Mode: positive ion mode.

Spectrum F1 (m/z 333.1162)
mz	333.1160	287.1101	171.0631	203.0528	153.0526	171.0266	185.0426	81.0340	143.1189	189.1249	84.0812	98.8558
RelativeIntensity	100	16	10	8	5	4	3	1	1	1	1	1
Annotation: Likely formula C12H22O9 ([M+Na]+, ion C12H22NaO9+). Estimated probability 0.96. Observed at 284 s.
Fragment ions: 81.0340: C5H5O+; 153.0526: C6H10NaO3+; 171.0266: C5H8NaO5+; 171.0631: C6H12NaO4+; 185.0426: C6H10NaO5+; 203.0528: C6H12NaO6+; 287.1101: C11H20NaO7+ loss of CH2O2; 333.1160: C12H22NaO9+ (precursor)

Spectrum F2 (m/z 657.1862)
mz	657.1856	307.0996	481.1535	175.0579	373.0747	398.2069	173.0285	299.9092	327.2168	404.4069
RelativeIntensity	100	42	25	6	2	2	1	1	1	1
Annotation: Likely formula C23H38O20 ([M+Na]+, ion C23H38NaO20+). Estimated probability 0.91. Observed at 344 s.
Fragment ions: 175.0579: C5H12NaO5+; 307.0996: C10H20NaO9+; 481.1535: C17H30NaO14+; 657.1856: C23H38NaO20+ (precursor)

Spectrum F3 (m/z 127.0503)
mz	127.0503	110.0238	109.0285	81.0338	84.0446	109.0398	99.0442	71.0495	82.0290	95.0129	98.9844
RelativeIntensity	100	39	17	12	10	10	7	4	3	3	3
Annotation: Ion formula C5H7N2O2+; adduct and structure open. Likely class: Diazines. Estimated probability 1.00. Observed at 306 s.
Fragment ions: 71.0495: C4H7O+ loss of CN2O; 82.0290: C4H4NO+ loss of CH3NO; 84.0446: C4H6NO+ loss of HNCO; 109.0398: C5H5N2O+ loss of H2O; 110.0238: C5H4NO2+ loss of NH3; 127.0503: C5H7N2O2+ (precursor)

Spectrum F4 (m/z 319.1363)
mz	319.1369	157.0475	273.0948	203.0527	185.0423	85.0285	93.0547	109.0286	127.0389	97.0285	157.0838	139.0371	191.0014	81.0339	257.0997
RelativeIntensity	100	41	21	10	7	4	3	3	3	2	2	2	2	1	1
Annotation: Likely formula C12H24O8 ([M+Na]+, ion C12H24NaO8+). Estimated probability 0.93. Observed at 308 s.
Fragment ions: 85.0285: C4H5O2+; 93.0547: C3H9O3+; 97.0285: C5H5O2+; 109.0286: C6H5O2+; 127.0389: C6H7O3+; 139.0371: C5H8NaO3+; 157.0475: C5H10NaO4+; 157.0838: C6H14NaO3+; 185.0423: C6H10NaO5+; 203.0527: C6H12NaO6+; 273.0948: C10H18NaO7+ loss of C2H6O; 319.1369: C12H24NaO8+ (precursor)

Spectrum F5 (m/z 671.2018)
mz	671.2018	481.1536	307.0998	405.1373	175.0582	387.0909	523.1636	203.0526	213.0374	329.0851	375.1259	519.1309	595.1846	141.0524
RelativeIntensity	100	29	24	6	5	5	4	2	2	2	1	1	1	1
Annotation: Likely formula C24H40O20 ([M+Na]+, ion C24H40NaO20+). Likely class: Organooxygen compounds. Estimated probability 0.97. Observed at 266 s.
Fragment ions: 175.0582: C5H12NaO5+; 203.0526: C6H12NaO6+; 213.0374: C7H10NaO6+; 307.0998: C10H20NaO9+; 329.0851: C12H18NaO9+; 375.1259: C14H24NaO10+; 387.0909: C14H20NaO11+; 405.1373: C15H26NaO11+; 481.1536: C17H30NaO14+; 519.1309: C19H28NaO15+; 523.1636: C19H32NaO15+; 671.2018: C24H40NaO20+ (precursor)

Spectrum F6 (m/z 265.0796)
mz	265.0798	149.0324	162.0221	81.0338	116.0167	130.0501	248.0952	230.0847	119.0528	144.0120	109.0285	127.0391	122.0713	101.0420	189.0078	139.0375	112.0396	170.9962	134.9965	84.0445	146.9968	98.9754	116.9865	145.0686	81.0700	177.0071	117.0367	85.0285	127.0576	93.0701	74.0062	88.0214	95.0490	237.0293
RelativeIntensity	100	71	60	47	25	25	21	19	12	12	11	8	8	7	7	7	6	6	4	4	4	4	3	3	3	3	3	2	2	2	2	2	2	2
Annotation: Likely formula C10H14N2O5 ([M+Na]+, ion C10H14N2NaO5+). Estimated probability 0.94. Observed at 308 s.
Possible structures for C10H14N2O5 [M+Na]+ (probability): Thymidine, Cc1cn(C2CC(O)C(CO)O2)c(=O)[nH]c1=O: 16%; Cc1cn(C2OCC(O)C2CO)c(=O)nc1O: 3%; other: 81%
Fragment ions: 81.0338: C5H5O+; 84.0445: C4H6NO+; 109.0285: C6H5O2+; 112.0396: C5H6NO2+; 127.0391: C6H7O3+; 130.0501: C5H8NO3+; 139.0375: C5H8NaO3+; 149.0324: C5H6N2NaO2+; 265.0798: C10H14N2NaO5+ (precursor)

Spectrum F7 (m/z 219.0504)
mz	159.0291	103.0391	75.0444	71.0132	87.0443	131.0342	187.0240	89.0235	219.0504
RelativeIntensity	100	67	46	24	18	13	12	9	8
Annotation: Likely formula C8H10O7 ([M+H]+, ion C8H11O7+). Estimated probability 0.76. Observed at 309 s.
Fragment ions: 71.0132: C3H3O2+; 75.0444: C3H7O2+; 87.0443: C4H7O2+; 89.0235: C3H5O3+; 103.0391: C4H7O3+; 131.0342: C5H7O4+ loss of C3H4O3; 159.0291: C6H7O5+ loss of C2H4O2; 187.0240: C7H7O6+ loss of CH4O; 219.0504: C8H11O7+ (precursor)

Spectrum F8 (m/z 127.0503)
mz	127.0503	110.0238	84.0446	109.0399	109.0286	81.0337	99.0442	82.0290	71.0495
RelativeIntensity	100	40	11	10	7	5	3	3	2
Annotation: Ion formula C5H7N2O2+; adduct and structure open. Likely class: Diazines. Estimated probability 1.00. Observed at 341 s.
Fragment ions: 71.0495: C4H7O+ loss of CN2O; 82.0290: C4H4NO+ loss of CH3NO; 84.0446: C4H6NO+ loss of HNCO; 109.0399: C5H5N2O+ loss of H2O; 110.0238: C5H4NO2+ loss of NH3; 127.0503: C5H7N2O2+ (precursor)

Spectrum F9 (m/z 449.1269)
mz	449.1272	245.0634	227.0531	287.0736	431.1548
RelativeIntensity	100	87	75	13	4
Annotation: Likely formula C16H26O13 ([M+Na]+, ion C16H26NaO13+). Estimated probability 0.93. Observed at 356 s.
Possible structures for C16H26O13 [M+Na]+ (probability): CC(=O)OCC1OC(OC2(CO)OC(CO)C(O)C2OC(C)=O)C(O)C(O)C1O: 15%; CC(=O)OCC1OC(OC2(CO)OC(CO)C(OC(C)=O)C2O)C(O)C(O)C1O: 10%; 6',6''-diacetyl-beta-sophorose, CC(=O)OCC1OC(OC2C(O)OC(COC(C)=O)C(O)C2O)C(O)C(O)C1O: 4%; CC(=O)OCC1OC(CO)(OC2OC(CO)C(O)C(OC(C)=O)C2O)C(O)C1O: 4%; other: 67%
Fragment ions: 227.0531: C8H12NaO6+; 245.0634: C8H14NaO7+; 287.0736: C10H16NaO8+; 449.1272: C16H26NaO13+ (precursor)

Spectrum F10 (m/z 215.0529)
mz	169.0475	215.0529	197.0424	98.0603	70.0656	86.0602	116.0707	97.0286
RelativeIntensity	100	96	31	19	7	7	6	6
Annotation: Likely formula C7H12O6 ([M+Na]+, ion C7H12NaO6+). Estimated probability 0.97. Observed at 298 s.
Fragment ions: 97.0286: C5H5O2+; 169.0475: C6H10NaO4+ loss of CH2O2; 197.0424: C7H10NaO5+ loss of H2O; 215.0529: C7H12NaO6+ (precursor)

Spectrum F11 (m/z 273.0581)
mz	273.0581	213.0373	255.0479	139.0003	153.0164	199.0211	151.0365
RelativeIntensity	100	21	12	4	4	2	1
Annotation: Likely formula C9H14O8 ([M+Na]+, ion C9H14NaO8+). Estimated probability 0.98. Observed at 254 s.
Possible structures for C9H14O8 [M+Na]+ (probability): O=C1OC(C(O)CO)C(OCC(O)CO)=C1O: 11%; other: 89%
Fragment ions: 139.0003: C4H4NaO4+; 153.0164: C5H6NaO4+; 199.0211: C6H8NaO6+ loss of C3H6O2; 213.0373: C7H10NaO6+ loss of C2H4O2; 255.0479: C9H12NaO7+ loss of H2O; 273.0581: C9H14NaO8+ (precursor)

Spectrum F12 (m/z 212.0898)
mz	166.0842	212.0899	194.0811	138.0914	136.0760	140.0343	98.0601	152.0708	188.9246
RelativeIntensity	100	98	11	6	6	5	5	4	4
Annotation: Ion formula C8H15NNaO4+; adduct and structure open. This ion alone may not settle the call. Estimated probability 0.95. Observed at 303 s.
Fragment ions: 98.0601: C5H8NO+; 136.0760: C8H10NO+ loss of H5NaO3; 138.0914: C8H12NO+ loss of H3NaO3; 166.0842: C7H13NNaO2+ loss of CH2O2; 212.0899: C8H15NNaO4+ (precursor)

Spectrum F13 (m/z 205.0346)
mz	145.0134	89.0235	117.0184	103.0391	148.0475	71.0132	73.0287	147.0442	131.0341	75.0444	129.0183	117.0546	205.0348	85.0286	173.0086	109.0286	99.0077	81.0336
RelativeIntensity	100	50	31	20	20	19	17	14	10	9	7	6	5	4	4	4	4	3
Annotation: Tentative composition C7H9O7+. Estimated probability 0.81. Observed at 252 s.
Fragment ions: 71.0132: C3H3O2+; 73.0287: C3H5O2+; 75.0444: C3H7O2+; 89.0235: C3H5O3+; 103.0391: C4H7O3+; 117.0184: C4H5O4+ loss of C3H4O3; 117.0546: C5H9O3+ loss of C2O4; 129.0183: C5H5O4+ loss of C2H4O3; 131.0341: C5H7O4+ loss of C2H2O3; 145.0134: C5H5O5+ loss of C2H4O2; 205.0348: C7H9O7+ (precursor)

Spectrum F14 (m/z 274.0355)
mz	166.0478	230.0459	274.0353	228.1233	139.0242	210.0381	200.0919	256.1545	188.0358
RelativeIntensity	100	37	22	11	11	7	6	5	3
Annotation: Likely formula C8H13NO6S ([M+Na]+, ion C8H13NNaO6S+). Likely class: Carboxylic acids and derivatives. Estimated probability 0.94. Observed at 365 s.
Possible structures for C8H13NO6S [M+Na]+ (probability): CS(=O)CCC(NC(=O)CC(=O)O)C(=O)O (in silico): 17%; other: 83%
Fragment ions: 139.0242: C3H7O6+; 166.0478: C6H9NNaO3+; 210.0381: C7H9NNaO5+ loss of CH4OS; 230.0459: C7H13NNaO4S+ loss of CO2; 274.0353: C8H13NNaO6S+ (precursor)

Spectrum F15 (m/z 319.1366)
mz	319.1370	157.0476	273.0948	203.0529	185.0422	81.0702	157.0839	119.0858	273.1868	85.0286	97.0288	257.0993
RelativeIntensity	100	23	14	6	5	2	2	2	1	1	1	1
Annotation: Likely formula C12H24O8 ([M+Na]+, ion C12H24NaO8+). Estimated probability 0.92. Observed at 280 s.
Fragment ions: 81.0702: C6H9+; 119.0858: C9H11+; 157.0476: C5H10NaO4+; 157.0839: C6H14NaO3+; 185.0422: C6H10NaO5+; 203.0529: C6H12NaO6+; 273.0948: C10H18NaO7+ loss of C2H6O; 319.1370: C12H24NaO8+ (precursor)

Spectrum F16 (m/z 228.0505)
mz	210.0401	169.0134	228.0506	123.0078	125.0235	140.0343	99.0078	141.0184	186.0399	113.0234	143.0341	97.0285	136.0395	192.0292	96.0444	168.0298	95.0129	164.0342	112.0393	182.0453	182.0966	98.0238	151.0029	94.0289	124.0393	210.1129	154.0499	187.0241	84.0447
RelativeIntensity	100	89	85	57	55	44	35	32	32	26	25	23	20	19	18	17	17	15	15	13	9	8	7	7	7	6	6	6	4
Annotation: Ion formula C9H10NO6+; adduct and structure open. Estimated probability 0.94. Observed at 368 s.
Fragment ions: 94.0289: C5H4NO+; 95.0129: C5H3O2+; 96.0444: C5H6NO+; 97.0285: C5H5O2+; 98.0238: C4H4NO2+; 99.0078: C4H3O3+; 112.0393: C5H6NO2+; 113.0234: C5H5O3+; 124.0393: C6H6NO2+; 125.0235: C6H5O3+; 136.0395: C7H6NO2+ loss of C2H4O4; 140.0343: C6H6NO3+ loss of C3H4O3; 141.0184: C6H5O4+ loss of C3H5NO2; 143.0341: C6H7O4+ loss of C3H3NO2; 154.0499: C7H8NO3+ loss of C2H2O3; 164.0342: C8H6NO3+ loss of CH2O2 + H2O; 168.0298: C7H6NO4+ loss of C2H4O2; 169.0134: C7H5O5+ loss of C2H5NO; 182.0453: C8H8NO4+ loss of CH2O2; 186.0399: C7H8NO5+ loss of C2H2O; 187.0241: C7H7O6+ loss of C2H3N; 192.0292: C9H6NO4+ loss of 2 H2O; 210.0401: C9H8NO5+ loss of H2O; 228.0506: C9H10NO6+ (precursor)

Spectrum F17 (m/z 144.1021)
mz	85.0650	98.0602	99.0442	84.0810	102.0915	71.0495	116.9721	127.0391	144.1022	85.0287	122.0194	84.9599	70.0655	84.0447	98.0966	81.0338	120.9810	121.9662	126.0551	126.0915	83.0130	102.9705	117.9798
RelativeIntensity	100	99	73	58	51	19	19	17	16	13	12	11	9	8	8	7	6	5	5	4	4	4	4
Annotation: Ion formula C7H14NO2+; adduct and structure open. Estimated probability 0.99. Observed at 312 s.
Fragment ions: 70.0655: C4H8N+ loss of C3H6O2; 71.0495: C4H7O+ loss of C3H7NO; 81.0338: C5H5O+ loss of C2H9NO; 84.0447: C4H6NO+ loss of C3H8O; 84.0810: C5H10N+ loss of C2H4O2; 85.0287: C4H5O2+ loss of C3H9N; 85.0650: C5H9O+ loss of C2H5NO; 98.0602: C5H8NO+ loss of C2H6O; 98.0966: C6H12N+ loss of CH2O2; 99.0442: C5H7O2+ loss of C2H7N; 102.0915: C5H12NO+ loss of C2H2O; 126.0915: C7H12NO+ loss of H2O; 144.1022: C7H14NO2+ (precursor)

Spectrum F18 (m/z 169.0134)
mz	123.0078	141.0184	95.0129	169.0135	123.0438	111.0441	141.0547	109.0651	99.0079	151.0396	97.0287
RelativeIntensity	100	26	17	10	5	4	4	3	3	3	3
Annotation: Likely formula C7H4O5 ([M+H]+, ion C7H5O5+). Estimated probability 0.91. Observed at 372 s.
Possible structures for C7H4O5 [M+H]+ (probability): 3-(2,5-dioxofuran-3-yl)prop-2-enoic acid, O=C(O)C=CC1=CC(=O)OC1=O: 13%; 6-hydroxy-3,4-dioxocyclohexa-1,5-diene-1-carboxylic acid, O=C(O)C1=CC(=O)C(=O)C=C1O: 7%; O=Cc1cc(C(=O)O)oc(=O)c1 (in silico): 5%; 6-formyl-4-oxopyran-2-carboxylic acid, O=Cc1cc(=O)cc(C(=O)O)o1: 4%; O=Cc1ccc(C(=O)O)oc1=O (in silico): 3%; other: 68%
Fragment ions: 95.0129: C5H3O2+ loss of C2H2O3; 141.0184: C6H5O4+ loss of CO; 169.0135: C7H5O5+ (precursor)

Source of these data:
Study organism: Solanum lycopersicum
Acquired on: Q Exactive
Preparation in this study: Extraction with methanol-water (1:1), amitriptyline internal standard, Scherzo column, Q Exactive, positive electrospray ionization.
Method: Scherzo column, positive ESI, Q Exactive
Material: soil
Extract: methanol-water (1:1)
Title: Tomato Endophyte Positive Mode
Keywords: Tomato, Endophyte
